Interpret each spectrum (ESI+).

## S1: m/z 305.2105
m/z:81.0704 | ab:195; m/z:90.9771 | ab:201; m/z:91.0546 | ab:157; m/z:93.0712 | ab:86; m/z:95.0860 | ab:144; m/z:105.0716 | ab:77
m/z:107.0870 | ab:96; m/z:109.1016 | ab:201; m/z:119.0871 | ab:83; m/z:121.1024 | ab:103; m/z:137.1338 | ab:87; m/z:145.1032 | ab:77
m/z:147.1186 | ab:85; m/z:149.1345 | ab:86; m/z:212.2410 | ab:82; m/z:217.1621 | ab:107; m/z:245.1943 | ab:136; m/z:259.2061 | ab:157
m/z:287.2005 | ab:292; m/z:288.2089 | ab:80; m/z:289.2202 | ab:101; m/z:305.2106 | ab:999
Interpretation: Composition C19H29O3+; not identified further. Estimated probability 0.99. RT = 5.3 min.
Peaks: m/z 81.0704 C6H9+ | m/z 91.0546 C7H7+ | m/z 93.0712 C7H9+ | m/z 95.0860 C7H11+ | m/z 109.1016 C8H13+ loss of C11H16O3 | m/z 121.1024 C9H13+ loss of C10H16O3 | m/z 137.1338 C10H17+ loss of C9H12O3 | m/z 259.2061 C18H27O+ loss of CH2O2 | m/z 287.2005 C19H27O2+ loss of H2O | m/z 288.2089 C19H28O2+• | m/z 305.2106 C19H29O3+ precursor

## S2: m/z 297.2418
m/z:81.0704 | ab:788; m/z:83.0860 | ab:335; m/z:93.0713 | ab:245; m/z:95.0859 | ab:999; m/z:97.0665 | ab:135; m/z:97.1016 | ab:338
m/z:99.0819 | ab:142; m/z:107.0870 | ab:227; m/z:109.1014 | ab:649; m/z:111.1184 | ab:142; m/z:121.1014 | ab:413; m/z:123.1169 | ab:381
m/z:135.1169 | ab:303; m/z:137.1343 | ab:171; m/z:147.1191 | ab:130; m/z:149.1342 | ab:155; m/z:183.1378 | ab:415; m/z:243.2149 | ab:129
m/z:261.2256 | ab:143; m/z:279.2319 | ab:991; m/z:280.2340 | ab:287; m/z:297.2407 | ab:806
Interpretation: Level 3: C18H32O3 | [M+H]+ | FA 18:2;O or isomer. The places of the oxygens and of any double bond are not determined. Compound class: fatty acid. RT = 5.4 min.
Peaks: m/z 81.0704 C6H9+ | m/z 83.0860 C6H11+ | m/z 95.0859 C7H11+ | m/z 97.1016 C7H13+ | m/z 109.1014 C8H13+ loss of C10H20O3 | m/z 121.1014 C9H13+ loss of C9H20O3 | m/z 123.1169 C9H15+ loss of C9H18O3 | m/z 135.1169 C10H15+ loss of C8H18O3 | m/z 279.2319 C18H31O2+ loss of H2O | m/z 297.2407 C18H33O3+ precursor

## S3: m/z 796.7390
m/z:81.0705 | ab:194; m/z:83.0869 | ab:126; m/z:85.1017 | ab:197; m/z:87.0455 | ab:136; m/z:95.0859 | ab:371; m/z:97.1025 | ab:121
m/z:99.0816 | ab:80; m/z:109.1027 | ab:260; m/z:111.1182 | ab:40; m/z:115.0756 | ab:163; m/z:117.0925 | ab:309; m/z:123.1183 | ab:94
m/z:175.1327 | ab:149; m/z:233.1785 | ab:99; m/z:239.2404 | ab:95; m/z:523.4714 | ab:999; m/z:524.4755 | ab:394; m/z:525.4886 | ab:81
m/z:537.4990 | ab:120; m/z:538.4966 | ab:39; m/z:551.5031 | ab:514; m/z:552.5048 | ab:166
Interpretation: Level 3: TG 46:0 | C49H94O6 | [M+NH4]+. RT = 7.4 min.
Peaks: m/z 81.0705 C6H9+ | m/z 85.1017 C6H13+ | m/z 95.0859 C7H11+ | m/z 97.1025 C7H13+ | m/z 99.0816 C6H11O+ | m/z 115.0756 C6H11O2+ | m/z 123.1183 C9H15+ | m/z 175.1327 C9H19O3+ | m/z 525.4886 C33H65O4+ | m/z 551.5031 C35H67O4+

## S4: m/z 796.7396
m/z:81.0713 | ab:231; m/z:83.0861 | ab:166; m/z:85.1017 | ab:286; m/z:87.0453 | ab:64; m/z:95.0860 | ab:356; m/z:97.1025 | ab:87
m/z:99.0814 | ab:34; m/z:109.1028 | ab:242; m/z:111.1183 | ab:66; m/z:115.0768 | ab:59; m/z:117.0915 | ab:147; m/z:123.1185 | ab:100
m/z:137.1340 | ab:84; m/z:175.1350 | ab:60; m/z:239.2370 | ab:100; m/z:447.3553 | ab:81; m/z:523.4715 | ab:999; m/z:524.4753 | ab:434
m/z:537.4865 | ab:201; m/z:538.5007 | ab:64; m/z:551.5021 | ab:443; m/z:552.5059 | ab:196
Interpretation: Lipid: TG 46:0 (C49H94O6, [M+NH4]+). RT = 6.1 min.
Peaks: m/z 83.0861 C6H11+ | m/z 85.1017 C6H13+ | m/z 87.0453 C4H7O2+ | m/z 95.0860 C7H11+ | m/z 97.1025 C7H13+ | m/z 115.0768 C6H11O2+ | m/z 117.0915 C6H13O2+ | m/z 239.2370 C16H31O+

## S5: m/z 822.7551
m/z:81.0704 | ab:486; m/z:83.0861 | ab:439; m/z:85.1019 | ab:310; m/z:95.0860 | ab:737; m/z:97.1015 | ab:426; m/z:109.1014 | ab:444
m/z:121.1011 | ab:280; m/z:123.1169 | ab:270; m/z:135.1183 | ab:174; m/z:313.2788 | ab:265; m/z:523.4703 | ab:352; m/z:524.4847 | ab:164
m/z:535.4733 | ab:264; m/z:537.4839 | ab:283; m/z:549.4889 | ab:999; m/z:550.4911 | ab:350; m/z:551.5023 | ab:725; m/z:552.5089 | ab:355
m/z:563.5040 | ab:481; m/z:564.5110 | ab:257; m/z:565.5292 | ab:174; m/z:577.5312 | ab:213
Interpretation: Composition C51H100NO6+; not identified further. Class: Glycerolipids. Estimated probability 1.00. RT = 6.1 min.
Peaks: m/z 81.0704 C6H9+ | m/z 83.0861 C6H11+ | m/z 85.1019 C6H13+ | m/z 95.0860 C7H11+ | m/z 97.1015 C7H13+ | m/z 109.1014 C8H13+ | m/z 121.1011 C9H13+ | m/z 123.1169 C9H15+ | m/z 135.1183 C10H15+ | m/z 313.2788 C22H35N+• | m/z 535.4733 C34H63O4+ | m/z 549.4889 C35H65O4+ | m/z 563.5040 C36H67O4+

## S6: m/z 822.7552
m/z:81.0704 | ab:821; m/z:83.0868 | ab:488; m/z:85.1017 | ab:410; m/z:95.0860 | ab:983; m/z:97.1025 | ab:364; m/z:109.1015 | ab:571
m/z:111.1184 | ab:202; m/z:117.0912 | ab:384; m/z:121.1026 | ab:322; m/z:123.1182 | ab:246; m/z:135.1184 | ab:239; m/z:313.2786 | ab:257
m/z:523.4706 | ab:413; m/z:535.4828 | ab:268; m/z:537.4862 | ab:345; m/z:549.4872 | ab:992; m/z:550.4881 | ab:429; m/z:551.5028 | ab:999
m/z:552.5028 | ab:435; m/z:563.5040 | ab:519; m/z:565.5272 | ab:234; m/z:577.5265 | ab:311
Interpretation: Composition C51H100NO6+; not identified further. Estimated probability 1.00. RT = 6.9 min.
Peaks: m/z 81.0704 C6H9+ | m/z 83.0868 C6H11+ | m/z 85.1017 C6H13+ | m/z 95.0860 C7H11+ | m/z 97.1025 C7H13+ | m/z 109.1015 C8H13+ | m/z 117.0912 C6H13O2+ | m/z 121.1026 C9H13+ | m/z 123.1182 C9H15+ | m/z 313.2786 C22H35N+• | m/z 549.4872 C35H65O4+ | m/z 551.5028 C35H67O4+ | m/z 552.5028 C34H66NO4+ | m/z 563.5040 C36H67O4+

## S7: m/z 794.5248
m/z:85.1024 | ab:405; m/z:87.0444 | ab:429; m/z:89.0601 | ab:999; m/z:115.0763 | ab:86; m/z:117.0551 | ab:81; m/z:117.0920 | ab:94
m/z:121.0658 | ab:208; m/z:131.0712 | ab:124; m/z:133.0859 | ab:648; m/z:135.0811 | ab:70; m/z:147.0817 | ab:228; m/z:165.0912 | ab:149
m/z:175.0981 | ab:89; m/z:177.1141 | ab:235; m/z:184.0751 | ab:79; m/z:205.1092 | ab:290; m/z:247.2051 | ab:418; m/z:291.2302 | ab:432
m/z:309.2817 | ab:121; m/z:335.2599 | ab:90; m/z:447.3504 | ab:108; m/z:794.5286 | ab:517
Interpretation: Ion C40H76NO14+, likely [M+NH4]+ of C40H72O14; structure open. Estimated probability 0.93. RT = 5.5 min.
Peaks: m/z 85.1024 C6H13+ | m/z 87.0444 C4H7O2+ | m/z 89.0601 C4H9O2+ | m/z 115.0763 C6H11O2+ | m/z 117.0551 C5H9O3+ | m/z 117.0920 C6H13O2+ | m/z 121.0658 C8H9O+ | m/z 131.0712 C6H11O3+ | m/z 133.0859 C6H13O3+ | m/z 135.0811 C9H11O+ | m/z 147.0817 C10H11O+ | m/z 165.0912 C10H13O2+ | m/z 175.0981 C8H15O4+ | m/z 335.2599 C21H35O3+ | m/z 794.5286 C40H76NO14+ precursor
Ranked candidates for C40H72O14 [M+NH4]+: CCCCCCCCCc1ccc(OCCOCCOCCOCCOCCOCCOCCOCCOCCOCCOCCOCCC(=O)O)cc1 (50%) | CCCCCCCCCc1ccc(OCCOCCOCCOCCOCCOCCOCCOCCOCCOCCOCCOCC(=O)OC)cc1 (9%) | CCCCCCCCc1ccc(OCCOCCOCCOCCOCCOCCOCCOCCOCCOCCOCCOCCC(=O)OC)cc1 (6%) | not listed (35%)

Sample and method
Listed for the study as a whole: Homo sapiens, environmental samples
MS platform: Orbitrap (Q-Exactive)
Preparation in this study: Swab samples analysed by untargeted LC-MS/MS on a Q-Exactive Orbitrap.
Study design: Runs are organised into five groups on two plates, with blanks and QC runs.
This injection: material: swab
Repository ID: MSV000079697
